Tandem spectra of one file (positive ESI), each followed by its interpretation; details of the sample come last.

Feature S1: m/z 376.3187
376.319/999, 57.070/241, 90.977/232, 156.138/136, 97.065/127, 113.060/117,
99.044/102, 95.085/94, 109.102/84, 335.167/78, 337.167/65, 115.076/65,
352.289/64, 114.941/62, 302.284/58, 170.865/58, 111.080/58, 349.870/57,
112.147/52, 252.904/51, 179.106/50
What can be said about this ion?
The ion is C22H43NNaO2+. This ion alone may not settle the call. (p = 0.97). RT = 6.8 min.
Annotated peaks: 57.070 C4H9+ | 95.085 C7H11+ | 97.065 C6H9O+ | 99.044 C5H7O2+ | 109.102 C8H13+ | 111.080 C7H11O+ | 113.060 C6H9O2+ | 115.076 C6H11O2+ | 156.138 C9H18NO+ | 302.284 C21H36N+ (loss of CH7NaO2) | 376.319 precursor

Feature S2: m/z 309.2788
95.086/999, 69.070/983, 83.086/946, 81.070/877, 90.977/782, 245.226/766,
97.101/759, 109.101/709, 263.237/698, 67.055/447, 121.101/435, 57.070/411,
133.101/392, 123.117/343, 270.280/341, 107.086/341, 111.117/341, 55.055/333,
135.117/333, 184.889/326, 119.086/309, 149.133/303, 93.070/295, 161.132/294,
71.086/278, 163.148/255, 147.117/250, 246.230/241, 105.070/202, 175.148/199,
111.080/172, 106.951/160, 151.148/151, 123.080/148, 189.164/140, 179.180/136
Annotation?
The ion is C20H37O2+. Likely class: Fatty Acyls. (p = 1.00). RT = 6.6 min.
Annotated peaks: 55.055 C4H7+ | 57.070 C4H9+ | 67.055 C5H7+ | 69.070 C5H9+ | 71.086 C5H11+ | 81.070 C6H9+ | 83.086 C6H11+ | 93.070 C7H9+ | 95.086 C7H11+ | 97.101 C7H13+ | 105.070 C8H9+ | 107.086 C8H11+ | 109.101 C8H13+ | 111.080 C7H11O+ | 111.117 C8H15+ | 119.086 C9H11+ | 121.101 C9H13+ | 123.080 C8H11O+ | 123.117 C9H15+ | 133.101 C10H13+ | 135.117 C10H15+ | 147.117 C11H15+ | 149.133 C11H17+ | 151.148 C11H19+ | 161.132 C12H17+ | 163.148 C12H19+ | 179.180 C13H23+ | 245.226 C18H29+ (loss of C2H8O2) | 263.237 C18H31O+ (loss of C2H6O)

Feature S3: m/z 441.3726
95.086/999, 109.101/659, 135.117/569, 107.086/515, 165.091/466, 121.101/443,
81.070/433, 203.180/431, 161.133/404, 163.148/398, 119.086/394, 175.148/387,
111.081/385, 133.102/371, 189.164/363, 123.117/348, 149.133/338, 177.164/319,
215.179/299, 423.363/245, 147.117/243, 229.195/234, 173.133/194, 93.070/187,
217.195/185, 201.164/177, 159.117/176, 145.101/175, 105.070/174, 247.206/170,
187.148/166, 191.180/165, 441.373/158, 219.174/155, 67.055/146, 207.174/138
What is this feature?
The ion is C30H49O2+. Likely class: Prenol lipids. (p = 1.00). RT = 6.0 min.
Annotated peaks: 67.055 C5H7+ | 81.070 C6H9+ | 93.070 C7H9+ | 95.086 C7H11+ | 105.070 C8H9+ | 107.086 C8H11+ | 109.101 C8H13+ | 111.081 C7H11O+ | 119.086 C9H11+ | 121.101 C9H13+ | 123.117 C9H15+ | 133.102 C10H13+ | 135.117 C10H15+ | 145.101 C11H13+ | 147.117 C11H15+ | 149.133 C11H17+ | 159.117 C12H15+ | 161.133 C12H17+ | 163.148 C12H19+ | 165.091 C10H13O2+ | 173.133 C13H17+ | 175.148 C13H19+ | 177.164 C13H21+ | 187.148 C14H19+ | 189.164 C14H21+ | 191.180 C14H23+ | 201.164 C15H21+ | 203.180 C15H23+ | 207.174 C14H23O+ | 215.179 C16H23+ | 217.195 C16H25+ | 219.174 C15H23O+ | 229.195 C17H25+ | 247.206 C17H27O+ | 423.363 C30H47O+ (loss of H2O) | 441.373 precursor

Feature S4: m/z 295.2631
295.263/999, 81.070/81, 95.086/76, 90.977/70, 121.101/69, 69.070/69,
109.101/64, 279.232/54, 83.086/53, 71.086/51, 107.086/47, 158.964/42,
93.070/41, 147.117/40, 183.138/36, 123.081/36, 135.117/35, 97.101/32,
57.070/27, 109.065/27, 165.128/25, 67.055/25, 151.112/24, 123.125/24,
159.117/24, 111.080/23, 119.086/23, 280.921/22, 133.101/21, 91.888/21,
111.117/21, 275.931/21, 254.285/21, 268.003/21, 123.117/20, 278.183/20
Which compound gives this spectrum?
The ion is C19H35O2+. (p = 0.98). RT = 6.0 min.
Annotated peaks: 57.070 C4H9+ | 67.055 C5H7+ | 69.070 C5H9+ | 71.086 C5H11+ | 81.070 C6H9+ | 83.086 C6H11+ | 93.070 C7H9+ | 95.086 C7H11+ | 97.101 C7H13+ | 107.086 C8H11+ | 109.065 C7H9O+ | 109.101 C8H13+ | 111.080 C7H11O+ | 111.117 C8H15+ | 119.086 C9H11+ | 121.101 C9H13+ | 123.081 C8H11O+ | 123.117 C9H15+ | 133.101 C10H13+ | 135.117 C10H15+ | 147.117 C11H15+ | 151.112 C10H15O+ | 159.117 C12H15+ | 165.128 C11H17O+ | 183.138 C11H19O2+ | 279.232 C18H31O2+ (loss of CH4) | 295.263 precursor
